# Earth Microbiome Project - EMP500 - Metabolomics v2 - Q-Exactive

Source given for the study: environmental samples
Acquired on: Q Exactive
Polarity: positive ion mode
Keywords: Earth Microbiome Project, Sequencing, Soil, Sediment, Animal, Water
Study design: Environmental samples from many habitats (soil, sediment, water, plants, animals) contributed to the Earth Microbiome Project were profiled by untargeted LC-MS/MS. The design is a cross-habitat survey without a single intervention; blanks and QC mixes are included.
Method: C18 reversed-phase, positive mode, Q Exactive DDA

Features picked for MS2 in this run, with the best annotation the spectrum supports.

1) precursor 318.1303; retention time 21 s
> 190.0974 / 100 <C10H12N3O+>
> 238.1186 / 47 <C11H16N3O3+ (loss of CH4O4)>
> 95.0604 / 44 <C5H7N2+>
> 156.0768 / 30 <C6H10N3O2+>
> 110.0713 / 25 <C5H8N3+>
> 81.0337 / 21 <C5H5O+>
> 220.1082 / 18 <C11H14N3O2+ (loss of CH6O5)>
> 282.1086 / 14 <C12H16N3O5+ (loss of 2 H2O)>
> 256.1293 / 11 <C11H18N3O4+ (loss of CH2O3)>
> 202.0974 / 11 <C11H12N3O+>
> 168.0654 / 10 <C8H10NO3+>
> 124.0869 / 9 <C6H10N3+>
> 300.1190 / 9 <C12H18N3O6+ (loss of H2O)>
> 83.0605 / 7 <C4H7N2+>
Annotation: Likely formula C12H19N3O7 ([M+H]+, ion C12H20N3O7+). Class: Carboxylic acids and derivatives. Confidence 0.99.
Structure candidates for C12H19N3O7 [M+H]+, most likely first: <small>D</small>-Fructose-<small>L</small>-histidine, O=C(O)C(Cc1cnc[nH]1)NCC(=O)C(O)C(O)C(O)CO: 0.20; N-(1-Deoxy-1-fructosyl)histidine, O=C(O)C(Cc1c[nH]cn1)NCC1(O)OC(CO)C(O)C1O: 0.12; O=C(O)C(Cc1cnc[nH]1)NCC1(O)OCC(O)C(O)C1O: 0.05; none of these: 0.63

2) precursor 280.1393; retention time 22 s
> 262.1287 / 100 <C11H20NO6+ (loss of H2O)>
> 216.1231 / 68 <C10H18NO4+ (loss of CH2O2 + H2O)>
> 244.1181 / 58 <C11H18NO5+ (loss of 2 H2O)>
> 72.0811 / 33 <C4H10N+>
> 118.0862 / 27 <C5H12NO2+>
> 130.0862 / 18 <C6H12NO2+>
> 198.1123 / 17 <C10H16NO3+ (loss of CH6O4)>
> 221.0186 / 14
> 196.0968 / 14 <C10H14NO3+ (loss of CH8O4)>
> 84.0809 / 14 <C5H10N+>
> 234.1341 / 14 <C10H20NO5+ (loss of CH2O2)>
> 104.1070 / 13
> 127.0390 / 8
> 97.0285 / 8 <C5H5O2+>
Annotation: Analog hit: a known compound | CC(C)(C)C(N)C(=O)OCC(=O)C(O)C(O)C(O)CO | [M+H]+ | delta -14.0157 | -CH2. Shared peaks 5, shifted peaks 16. Formula C11H21NO7, [M+H]+. Most simply one CH2 fewer (demethylated form or lower homolog), position undetermined. The formula is firmer than the structure.

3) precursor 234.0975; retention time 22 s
> 216.0869 / 100 <C9H14NO5+ (loss of H2O)>
> 234.0972 / 80 <C9H16NO6+ (precursor)>
> 216.1223 / 66
> 102.0549 / 55 <C4H8NO2+>
> 90.0549 / 41 <C3H8NO2+>
> 97.0284 / 39 <C5H5O2+>
> 188.0916 / 29 <C8H14NO4+ (loss of CH2O2)>
> 84.0809 / 25 <C5H10N+>
> 168.0654 / 21 <C8H10NO3+ (loss of CH6O3)>
> 143.0576 / 21
> 170.0810 / 18 <C8H12NO3+ (loss of CH2O2 + H2O)>
> 84.0444 / 18 <C4H6NO+>
> 156.0654 / 16 <C7H10NO3+ (loss of C2H6O3)>
> 127.0388 / 16 <C6H7O3+>
Annotation: The ion is C9H16NO6+. Confidence 1.00.

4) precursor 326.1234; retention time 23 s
> 308.1124 / 100 <C15H18NO6+ (loss of H2O)>
> 280.1179 / 93 <C14H18NO5+ (loss of CH2O2)>
> 165.0546 / 78 <C9H9O3+>
> 136.0757 / 75 <C8H10NO+>
> 326.1230 / 72 <C15H20NO7+ (precursor)>
> 148.0756 / 67 <C9H10NO+>
> 182.0811 / 52 <C9H12NO3+>
> 123.0440 / 40 <C7H7O2+>
> 97.0284 / 30 <C5H5O2+>
> 107.0491 / 27 <C7H7O+>
> 147.0440 / 25 <C9H7O2+>
> 127.0389 / 24 <C6H7O3+>
> 119.0491 / 24 <C8H7O+>
> 194.0811 / 22 <C10H12NO3+>
Annotation: The ion is C15H20NO7+. Class: Carboxylic acids and derivatives. Confidence 1.00.

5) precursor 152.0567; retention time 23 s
> 152.0569 / 100 <C5H6N5O+ (precursor)>
> 135.0300 / 7 <C5H3N4O+ (loss of NH3)>
> 110.0349 / 4 <C4H4N3O+ (loss of CH2N2)>
> 128.0454 / 3
> 121.0647 / 1
> 109.0509 / 1 <C4H5N4+ (loss of HNCO)>
> 134.0598 / 1
> 110.0597 / 1
Annotation: The ion is C5H6N5O+. Class: Imidazopyrimidines. Confidence 1.00.

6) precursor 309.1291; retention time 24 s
> 84.0809 / 100 <C5H10N+>
> 128.0705 / 79 <C6H10NO2+>
> 225.1231 / 76
> 130.0862 / 41 <C6H12NO2+>
> 273.1441 / 36
> 130.0498 / 35 <C5H8NO3+>
> 225.0880 / 32
> 208.0604 / 29 <C10H10NO4+>
> 273.1082 / 29 <C11H17N2O6+ (loss of 2 H2O)>
> 81.0336 / 23 <C5H5O+>
> 291.1546 / 22
> 97.0284 / 21 <C5H5O2+>
> 147.1128 / 15 <C6H15N2O2+>
> 110.0599 / 14 <C6H8NO+>
Annotation: Likely formula C11H20N2O8 ([M+H]+, ion C11H21N2O8+). Class: Carboxylic acids and derivatives. Confidence 0.99.
Structure candidates for C11H20N2O8 [M+H]+, most likely first: NC(=O)CCC(NCC(=O)C(O)C(O)C(O)CO)C(=O)O: 0.48; none of these: 0.52

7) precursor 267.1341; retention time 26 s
> 267.1340 / 100 <C13H19N2O4+ (precursor)>
> 84.0809 / 40 <C5H10N+>
> 120.0807 / 32 <C8H10N+>
> 130.0862 / 25 <C6H12NO2+>
> 96.0444 / 15 <C5H6NO+>
> 126.0913 / 14 <C7H12NO+>
> 172.0967 / 6 <C8H14NO3+ (loss of C5H5NO)>
> 86.0965 / 6 <C5H12N+>
> 249.1173 / 5
> 239.0438 / 5
> 85.0648 / 5 <C5H9O+>
> 60.0449 / 4 <C2H6NO+>
> 110.0713 / 4
> 154.0861 / 3 <C8H12NO2+>
Annotation: The ion is C13H19N2O4+. Class: Carboxylic acids and derivatives. Confidence 0.96.
Structure candidates for C13H18N2O4 [M+H]+, most likely first: CC(=O)NC(CCCCn1ccc(=O)cc1)C(=O)O (in silico): 0.12; CC(=O)NC(CCCC[n+]1cccc(O)c1)C(=O)[O-] (in silico): 0.03; none of these: 0.85

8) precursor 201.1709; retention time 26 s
> 201.1709 / 100 <C9H21N4O+ (precursor)>
> 114.0913 / 81 <C6H12NO+ (loss of C3H9N3)>
> 70.0654 / 20 <C4H8N+>
> 86.0965 / 19 <C5H12N+>
> 156.1131 / 17 <C7H14N3O+ (loss of C2H7N)>
> 72.0810 / 15 <C4H10N+>
> 184.1444 / 15 <C9H18N3O+ (loss of NH3)>
> 131.1178 / 13 <C6H15N2O+ (loss of C3H6N2)>
> 113.1073 / 10 <C6H13N2+ (loss of C3H8N2O)>
> 128.1069 / 9 <C7H14NO+ (loss of C2H7N3)>
> 130.0862 / 9
> 173.1284 / 6
> 84.0809 / 6 <C5H10N+>
> 71.0606 / 5 <C3H7N2+>
Annotation: Likely formula C9H20N4O ([M+H]+, ion C9H21N4O+). Confidence 0.92.
Structure candidates for C9H20N4O [M+H]+, most likely first: CC(=O)NCCCCNC(=N)N(C)C (in silico): 0.07; CCNC(=N)NCCCCNC(C)=O (in silico): 0.05; none of these: 0.88

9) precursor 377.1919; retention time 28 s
> 293.1494 / 100 <C15H21N2O4+ (loss of CH8O4)>
> 341.1707 / 89 <C16H25N2O6+ (loss of 2 H2O)>
> 216.1230 / 88 <C10H18NO4+>
> 116.0705 / 35 <C5H10NO2+>
> 150.0913 / 33 <C9H12NO+>
> 359.1812 / 23 <C16H27N2O7+ (loss of H2O)>
> 215.1390 / 21 <C10H19N2O3+>
> 198.1124 / 18 <C10H16NO3+>
> 72.0810 / 17 <C4H10N+>
> 180.1018 / 11 <C10H14NO2+>
> 84.0809 / 10 <C5H10N+>
> 323.1600 / 9 <C16H23N2O5+ (loss of 3 H2O)>
> 377.1909 / 9 <C16H29N2O8+ (precursor)>
> 70.0653 / 8 <C4H8N+>
Annotation: Likely formula C16H28N2O8 ([M+H]+, ion C16H29N2O8+). Class: Carboxylic acids and derivatives. Confidence 0.91.
Structure candidates for C16H28N2O8 [M+H]+, most likely first: CC(C)C(NCC(=O)C(O)C(O)C(O)CO)C(=O)N1CCCC1C(=O)O (in silico): 0.09; CC(C)C(NCC1(O)OC(CO)C(O)C1O)C(=O)N1CCCC1C(=O)O (in silico): 0.05; none of these: 0.86

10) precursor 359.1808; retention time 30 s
> 134.0963 / 100 <C9H12N+>
> 216.1231 / 66 <C10H18NO4+>
> 341.1708 / 63 <C16H25N2O6+ (loss of H2O)>
> 323.1602 / 58 <C16H23N2O5+ (loss of 2 H2O)>
> 293.1494 / 52 <C15H21N2O4+ (loss of CH6O3)>
> 116.0705 / 49 <C5H10NO2+>
> 86.0965 / 49 <C5H12N+>
> 72.0810 / 40 <C4H10N+>
> 305.1494 / 37 <C16H21N2O4+ (loss of 3 H2O)>
> 150.0913 / 37 <C9H12NO+>
> 147.0763 / 34 <C5H11N2O3+>
> 70.0654 / 30 <C4H8N+>
> 359.1816 / 21 <C16H27N2O7+ (precursor)>
> 198.1123 / 20 <C10H16NO3+>
Annotation: Ion formula probably C16H27N2O7+. Confidence 0.80.

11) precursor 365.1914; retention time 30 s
> 281.1494 / 100 <C14H21N2O4+ (loss of CH8O4)>
> 329.1706 / 38 <C15H25N2O6+ (loss of 2 H2O)>
> 150.0913 / 28 <C9H12NO+>
> 72.0810 / 26 <C4H10N+>
> 216.1230 / 21 <C10H18NO4+>
> 86.0965 / 18 <C5H12N+>
> 164.1069 / 14 <C10H14NO+>
> 203.1383 / 14 <C9H19N2O3+>
> 84.0809 / 13 <C5H10N+>
> 311.1597 / 11 <C15H23N2O5+ (loss of 3 H2O)>
> 182.0813 / 11 <C9H12NO3+>
> 129.1021 / 10 <C6H13N2O+>
> 347.1807 / 10 <C15H27N2O7+ (loss of H2O)>
> 168.0654 / 9 <C8H10NO3+>
Annotation: Likely formula C15H28N2O8 ([M+H]+, ion C15H29N2O8+). Confidence 0.92.

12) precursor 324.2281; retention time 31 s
> 236.1280 / 100 <C13H18NO3+ (loss of C4H12N2)>
> 324.2278 / 83 <C17H30N3O3+ (precursor)>
> 72.0810 / 66 <C4H10N+>
> 307.2014 / 52 <C17H27N2O3+ (loss of NH3)>
> 84.0809 / 28 <C5H10N+>
> 137.0596 / 25 <C8H9O2+>
> 250.1436 / 16 <C14H20NO3+ (loss of C3H10N2)>
> 112.1120 / 12 <C7H14N+>
> 179.0702 / 11 <C10H11O3+>
> 253.1544 / 11 <C13H21N2O3+ (loss of C4H9N)>
> 70.0654 / 9 <C4H8N+>
> 136.0755 / 8 <C8H10NO+>
> 120.0806 / 8 <C8H10N+>
> 110.0714 / 6 <C5H8N3+>
Annotation: Likely formula C17H29N3O3 ([M+H]+, ion C17H30N3O3+). Class: Phenols. Confidence 0.95.
Structure candidates for C17H29N3O3 [M+H]+, most likely first: COc1cc(CCC(=O)NCCCNCCCCN)ccc1O (in silico): 0.19; COc1cc(CCC(=O)NCCCCNCCCN)ccc1O (in silico): 0.03; none of these: 0.78

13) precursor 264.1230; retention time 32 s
> 264.1234 / 100 <C14H18NO4+ (precursor)>
> 132.0807 / 50 <C9H10N+>
> 120.0807 / 34 <C8H10N+>
> 200.1280 / 28
> 144.0808 / 18 <C10H10N+>
> 105.0699 / 13 <C8H9+>
> 86.0965 / 13 <C5H12N+>
> 228.1225 / 13
> 246.1348 / 12
> 72.0811 / 11 <C4H10N+>
> 134.0963 / 10 <C9H12N+>
> 137.0790 / 9
> 97.0285 / 9 <C5H5O2+>
> 85.0285 / 9 <C4H5O2+>
Annotation: The ion is C14H18NO4+. Confidence 1.00.

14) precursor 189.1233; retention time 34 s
> 86.0965 / 100 <C5H12N+>
> 132.1018 / 53 <C6H14NO2+ (loss of C2H3NO)>
> 143.1178 / 34 <C7H15N2O+ (loss of CH2O2)>
> 130.0862 / 20 <C6H12NO2+ (loss of C2H5NO)>
> 70.0654 / 19 <C4H8N+>
> 60.0561 / 11
> 84.0808 / 10 <C5H10N+>
> 72.0810 / 4 <C4H10N+>
> 60.0812 / 3
> 172.1080 / 3
> 75.0555 / 2
> 126.0914 / 2
> 112.0870 / 1
> 116.0705 / 1 <C5H10NO2+ (loss of C3H7NO)>
Annotation: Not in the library, but it fragments like Gly-Val (CC(C)C(NC(=O)CN)C(=O)O) offset by +14.0157 = +CH2. 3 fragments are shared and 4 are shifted. So [M+H]+ of C8H16N2O3. Most simply one more CH2 (methylated form or homolog), position undetermined. Treat the relationship as a lead only.

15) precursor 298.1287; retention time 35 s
> 234.1124 / 100 <C13H16NO3+ (loss of CH2O2 + H2O)>
> 280.1179 / 91 <C14H18NO5+ (loss of H2O)>
> 262.1074 / 76 <C14H16NO4+ (loss of 2 H2O)>
> 120.0807 / 48 <C8H10N+>
> 136.0618 / 30
> 132.0806 / 21 <C9H10N+>
> 131.0576 / 20
> 70.0654 / 20
> 216.1020 / 19 <C13H14NO2+ (loss of CH6O4)>
> 156.0807 / 16 <C11H10N+>
> 198.0913 / 15 <C13H12NO+>
> 91.0542 / 15 <C7H7+>
> 144.0807 / 14 <C10H10N+>
> 166.0862 / 13 <C9H12NO2+>
Annotation: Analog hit: a known compound | O=CC(NC(Cc1ccccc1)C(=O)O)C(O)C(O)C(O)CO | [M+H]+ | delta -30.0106 | -CH2O. 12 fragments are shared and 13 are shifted. Formula C14H19NO6, [M+H]+. Treat the relationship as a lead only.

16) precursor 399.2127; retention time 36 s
> 315.1699 / 100 <C18H23N2O3+ (loss of CH8O4)>
> 70.0654 / 93 <C4H8N+>
> 220.1333 / 37 <C13H18NO2+>
> 150.0914 / 22 <C9H12NO+>
> 218.1177 / 16 <C13H16NO2+>
> 72.0811 / 15 <C4H10N+>
> 107.0490 / 14 <C7H7O+>
> 381.2031 / 13 <C19H29N2O6+ (loss of H2O)>
> 399.2138 / 12 <C19H31N2O7+ (precursor)>
> 345.1810 / 10 <C19H25N2O4+ (loss of 3 H2O)>
> 315.1346 / 8 <C17H19N2O4+ (loss of C2H12O3)>
> 363.1912 / 8 <C19H27N2O5+ (loss of 2 H2O)>
> 148.1120 / 7 <C10H14N+>
> 149.0599 / 6 <C9H9O2+>
Annotation: Ion formula probably C19H31N2O7+. Confidence 0.54.

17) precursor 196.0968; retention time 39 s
> 196.0970 / 100 <C10H14NO3+ (precursor)>
> 136.0756 / 94 <C8H10NO+ (loss of C2H4O2)>
> 179.0701 / 71 <C10H11O3+ (loss of NH3)>
> 137.0596 / 69 <C8H9O2+ (loss of C2H5NO)>
> 168.0881 / 35
> 96.0443 / 23
> 166.0863 / 21
> 119.0490 / 18 <C8H7O+ (loss of C2H7NO2)>
> 140.0930 / 17
> 178.0860 / 17
> 181.0592 / 17
> 151.0753 / 11 <C9H11O2+ (loss of CH3NO)>
> 150.0913 / 11
> 147.0439 / 10 <C9H7O2+ (loss of CH7NO)>
Annotation: Tentative: Tyrosine methyl ester (C10H13NO3, [M+H]+), COC(=O)C(N)Cc1ccc(O)cc1, or a close isomer. Compound class: Organic acids and derivatives / Carboxylic acids and derivatives.

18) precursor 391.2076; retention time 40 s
> 230.1387 / 100 <C11H20NO4+>
> 307.1650 / 98 <C16H23N2O4+ (loss of CH8O4)>
> 355.1862 / 91 <C17H27N2O6+ (loss of 2 H2O)>
> 116.0706 / 33 <C5H10NO2+>
> 164.1069 / 30 <C10H14NO+>
> 373.1969 / 22 <C17H29N2O7+ (loss of H2O)>
> 86.0965 / 21 <C5H12N+>
> 212.1280 / 18 <C11H18NO3+>
> 229.1546 / 18 <C11H21N2O3+>
> 70.0654 / 10 <C4H8N+>
> 337.1757 / 9 <C17H25N2O5+ (loss of 3 H2O)>
> 96.0444 / 8 <C5H6NO+>
> 242.1020 / 8 <C11H16NO5+>
> 194.0811 / 8 <C10H12NO3+>
Annotation: Likely formula C17H30N2O8 ([M+H]+, ion C17H31N2O8+). Class: Carboxylic acids and derivatives. Confidence 0.98.
Structure candidates for C17H30N2O8 [M+H]+, most likely first: CC(C)CC(NCC(=O)C(O)C(O)C(O)CO)C(=O)N1CCCC1C(=O)O (in silico): 0.15; none of these: 0.85

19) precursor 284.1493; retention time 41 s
> 266.1385 / 100 <C14H20NO4+ (loss of H2O)>
> 105.0699 / 50 <C8H9+>
> 134.0963 / 26 <C9H12N+>
> 248.1281 / 12 <C14H18NO3+ (loss of 2 H2O)>
> 152.0567 / 5
> 284.1495 / 5 <C14H22NO5+ (precursor)>
> 110.0713 / 5
> 70.0655 / 4
> 122.0963 / 3 <C8H12N+>
> 84.0808 / 3
> 86.0964 / 2
> 164.1068 / 2 <C10H14NO+>
> 200.1075 / 2
> 141.1021 / 2
Annotation: Level 3: related to the [M+H]+ ion of a known compound, OCC(O)C(O)C(O)C(CO)NCCc1ccccc1, with -H2 (-2.0157 Da). 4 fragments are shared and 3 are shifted. So [M+H]+ of C14H21NO5. Probably two fewer hydrogens (one more ring or double bond); the site is not known. The formula is firmer than the structure.

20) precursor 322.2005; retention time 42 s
> 322.2018 / 100 <C18H28NO4+ (precursor)>
> 304.1907 / 33 <C18H26NO3+ (loss of H2O)>
> 234.1124 / 20 <C13H16NO3+ (loss of C5H12O)>
> 177.0545 / 17 <C10H9O3+>
> 72.0810 / 12 <C4H10N+>
> 70.0655 / 12 <C4H8N+>
> 258.1854 / 8 <C17H24NO+ (loss of CH2O2 + H2O)>
> 123.1168 / 5 <C9H15+>
> 305.1879 / 5
> 97.0648 / 5 <C6H9O+>
> 276.1981 / 5
> 175.1192 / 4
> 286.1290 / 4
> 86.0965 / 4 <C5H12N+>
Annotation: Ion formula probably C18H28NO4+. Confidence 0.52.

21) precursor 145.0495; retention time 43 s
> 99.0440 / 100 <C5H7O2+ (loss of CH2O2)>
> 71.0494 / 28 <C4H7O+ (loss of C2H2O3)>
> 85.0285 / 27 <C4H5O2+ (loss of C2H4O2)>
> 127.0389 / 24 <C6H7O3+ (loss of H2O)>
> 145.0495 / 19 <C6H9O4+ (precursor)>
> 122.0192 / 16
> 69.0338 / 14 <C4H5O+ (loss of C2H4O3)>
> 81.0337 / 11 <C5H5O+ (loss of CH2O2 + H2O)>
> 83.0129 / 9
> 72.0811 / 8
> 97.0283 / 8 <C5H5O2+ (loss of CH4O2)>
> 57.0340 / 7 <C3H5O+ (loss of C3H4O3)>
> 118.0651 / 7
> 55.0183 / 4 <C3H3O+ (loss of C3H6O3)>
Annotation: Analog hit: Monomethyl glutaric acid | COC(=O)CCCC(=O)O | [M+H-H2O]+ | delta +15.9949 | +O. (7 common, 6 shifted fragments) That gives C6H9O4+. Likely change: an extra oxygen (hydroxylated or oxidized form). Treat the relationship as a lead only.

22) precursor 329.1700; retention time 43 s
> 245.1283 / 100 <C14H17N2O2+ (loss of CH8O4)>
> 120.0807 / 60 <C8H10N+>
> 150.0913 / 30 <C9H12NO+>
> 281.1496 / 26 <C14H21N2O4+ (loss of CH4O2)>
> 311.1607 / 26 <C15H23N2O5+ (loss of H2O)>
> 275.1386 / 24 <C15H19N2O3+ (loss of 3 H2O)>
> 122.0963 / 23 <C8H12N+>
> 148.0755 / 22 <C9H10NO+>
> 311.1304 / 20
> 293.1500 / 20 <C15H21N2O4+ (loss of 2 H2O)>
> 293.1203 / 19
> 164.1069 / 17 <C10H14NO+>
> 329.1727 / 17 <C15H25N2O6+ (precursor)>
> 70.0653 / 15 <C4H8N+>
Annotation: The ion is C15H25N2O6+. Confidence 0.98.

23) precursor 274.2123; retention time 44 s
> 84.0809 / 100 <C5H10N+>
> 161.0920 / 71 <C6H13N2O3+>
> 86.0965 / 61 <C5H12N+>
> 144.0654 / 60 <C6H10NO3+>
> 129.1021 / 27 <C6H13N2O+>
> 72.0810 / 16 <C4H10N+>
> 175.1188 / 14
> 274.2132 / 14 <C13H28N3O3+ (precursor)>
> 84.0445 / 12 <C4H6NO+>
> 110.0713 / 9
> 143.1179 / 9 <C7H15N2O+>
> 257.1861 / 8 <C13H25N2O3+ (loss of NH3)>
> 161.1281 / 7 <C7H17N2O2+>
> 144.1017 / 7 <C7H14NO2+>
Annotation: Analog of Lysyl-Isoleucine (CCC(C)C(NC(=O)C(N)CCCCN)C(=O)O); mass difference +14.0157, +CH2. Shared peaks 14, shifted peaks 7. That gives C13H27N3O3 ([M+H]+). Reads as one more CH2 (methylated form or homolog). The scaffold is a hypothesis.

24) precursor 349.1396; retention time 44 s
> 229.0971 / 100 <C13H13N2O2+>
> 188.0705 / 91 <C11H10NO2+>
> 332.1125 / 65 <C17H18NO6+ (loss of NH3)>
> 156.0807 / 62 <C11H10N+>
> 146.0599 / 53 <C9H8NO+>
> 144.0807 / 50 <C10H10N+>
> 349.1394 / 35 <C17H21N2O6+ (precursor)>
> 130.0650 / 35 <C9H8N+>
> 258.1123 / 33 <C15H16NO3+ (loss of C2H5NO3)>
> 202.0863 / 30 <C12H12NO2+>
> 276.1230 / 30 <C15H18NO4+ (loss of C2H3NO2)>
> 85.0285 / 25 <C4H5O2+>
> 168.0808 / 25 <C12H10N+>
> 183.0916 / 22 <C12H11N2+>
Annotation: The ion is C17H21N2O6+. Confidence 1.00.

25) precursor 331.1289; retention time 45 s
> 331.1284 / 100 <C17H19N2O5+ (precursor)>
> 254.0810 / 49 <C15H12NO3+ (loss of C2H7NO2)>
> 130.0651 / 37 <C9H8N+>
> 86.0965 / 33 <C5H12N+>
> 228.0888 / 30 <C13H12N2O2+•>
> 208.0755 / 27 <C14H10NO+>
> 271.1073 / 21 <C15H15N2O3+ (loss of C2H4O2)>
> 129.1022 / 18 <C6H13N2O+>
> 258.1122 / 17 <C15H16NO3+ (loss of C2H3NO2)>
> 188.0703 / 15 <C11H10NO2+>
> 72.0810 / 14 <C4H10N+>
> 84.0810 / 14 <C5H10N+>
> 285.1231 / 12 <C16H17N2O3+ (loss of CH2O2)>
> 183.0914 / 12 <C12H11N2+>
Annotation: The ion is C17H19N2O5+. This ion alone may not settle the call. Confidence 0.96.

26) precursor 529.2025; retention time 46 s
> 229.0971 / 100 <C13H13N2O2+>
> 349.1385 / 41 <C17H21N2O6+>
> 144.0809 / 38 <C10H10N+>
> 347.1238 / 34 <C17H19N2O6+>
> 188.0704 / 34 <C11H10NO2+>
> 156.0806 / 31 <C11H10N+>
> 130.0652 / 27 <C9H8N+>
> 85.0285 / 25 <C4H5O2+>
> 331.1281 / 20 <C17H19N2O5+>
> 230.0800 / 19
> 276.1228 / 16 <C15H18NO4+>
> 271.1075 / 16 <C15H15N2O3+>
> 332.1138 / 15 <C17H18NO6+>
> 183.0915 / 14 <C12H11N2+>
Annotation: Likely formula C23H32N2O12 ([M+H]+, ion C23H33N2O12+). Confidence 0.95.

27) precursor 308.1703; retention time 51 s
> 272.1491 / 100 <C13H22NO5+ (loss of 2 H2O)>
> 290.1595 / 67 <C13H24NO6+ (loss of H2O)>
> 86.0965 / 34 <C5H12N+>
> 146.1175 / 33 <C7H16NO2+>
> 224.1280 / 20 <C12H18NO3+ (loss of CH8O4)>
> 72.0811 / 18 <C4H10N+>
> 212.1281 / 18 <C11H18NO3+ (loss of C2H8O4)>
> 84.0809 / 17 <C5H10N+>
> 230.1386 / 16 <C11H20NO4+ (loss of C2H6O3)>
> 102.0549 / 15 <C4H8NO2+>
> 97.0285 / 11 <C5H5O2+>
> 129.1386 / 9
> 127.0388 / 9 <C6H7O3+>
> 144.1021 / 9 <C7H14NO2+>
Annotation: Likely formula C13H25NO7 ([M+H]+, ion C13H26NO7+). Confidence 0.91.

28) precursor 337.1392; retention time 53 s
> 188.0704 / 100 <C11H10NO2+>
> 229.0974 / 59 <C13H13N2O2+>
> 146.0600 / 47 <C9H8NO+>
> 302.1020 / 38 <C16H16NO5+ (loss of H2O + NH3)>
> 319.1290 / 30 <C16H19N2O5+ (loss of H2O)>
> 144.0810 / 29 <C10H10N+>
> 301.1184 / 29 <C16H17N2O4+ (loss of 2 H2O)>
> 130.0652 / 25 <C9H8N+>
> 156.0808 / 24 <C11H10N+>
> 188.0551 / 22 <C7H10NO5+>
> 120.0809 / 20 <C8H10N+>
> 132.0807 / 20 <C9H10N+>
> 202.0864 / 18 <C12H12NO2+>
> 271.1079 / 13 <C15H15N2O3+ (loss of CH6O3)>
Annotation: Likely formula C16H20N2O6 ([M+H]+, ion C16H21N2O6+). Confidence 0.98.
Structure candidates for C16H20N2O6 [M+H]+, most likely first: NC(Cc1cn(C2OCC(O)C(O)C2O)c2ccccc12)C(=O)O: 0.08; NC(Cc1c(C2OCC(O)C(O)C2O)[nH]c2ccccc12)C(=O)O: 0.08; NC(Cc1cn(C2OC(CO)C(O)C2O)c2ccccc12)C(=O)O (in silico): 0.05; O=C(O)C1Cc2c([nH]c3ccccc23)C(C(O)C(O)C(O)CO)N1: 0.05; none of these: 0.74

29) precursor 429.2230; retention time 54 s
> 70.0655 / 100 <C4H8N+>
> 345.1808 / 89 <C19H25N2O4+ (loss of CH8O4)>
> 250.1434 / 24 <C14H20NO3+>
> 150.0915 / 23 <C9H12NO+>
> 137.0596 / 21 <C8H9O2+>
> 72.0811 / 20 <C4H10N+>
> 429.2245 / 11 <C20H33N2O8+ (precursor)>
> 248.1279 / 10 <C14H18NO3+>
> 411.2125 / 9 <C20H31N2O7+ (loss of H2O)>
> 179.0702 / 8 <C10H11O3+>
> 375.1941 / 8
> 345.1437 / 8 <C18H21N2O5+ (loss of C2H12O3)>
> 393.2012 / 7 <C20H29N2O6+ (loss of 2 H2O)>
> 267.1706 / 7 <C14H23N2O3+>
Annotation: Likely formula C20H32N2O8 ([M+H]+, ion C20H33N2O8+). Class: Phenols. Confidence 0.91.
Structure candidates for C20H32N2O8 [M+H]+, most likely first: COc1cc(CCC(=O)NCCCCNCC(=O)C(O)C(O)C(O)CO)ccc1O (in silico): 0.22; none of these: 0.78

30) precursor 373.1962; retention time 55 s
> 86.0965 / 100 <C5H12N+>
> 307.1650 / 92 <C16H23N2O4+ (loss of CH6O3)>
> 230.1387 / 89 <C11H20NO4+>
> 355.1864 / 64 <C17H27N2O6+ (loss of H2O)>
> 116.0706 / 55 <C5H10NO2+>
> 164.1070 / 35 <C10H14NO+>
> 147.0763 / 24 <C5H11N2O3+>
> 70.0654 / 24 <C4H8N+>
> 229.1546 / 21 <C11H21N2O3+>
> 212.1281 / 20 <C11H18NO3+>
> 185.1647 / 18 <C10H21N2O+>
> 373.1977 / 18 <C17H29N2O7+ (precursor)>
> 72.0810 / 16 <C4H10N+>
> 130.0499 / 14 <C5H8NO3+>
Annotation: The ion is C17H29N2O7+. Class: Carboxylic acids and derivatives. Confidence 0.99.
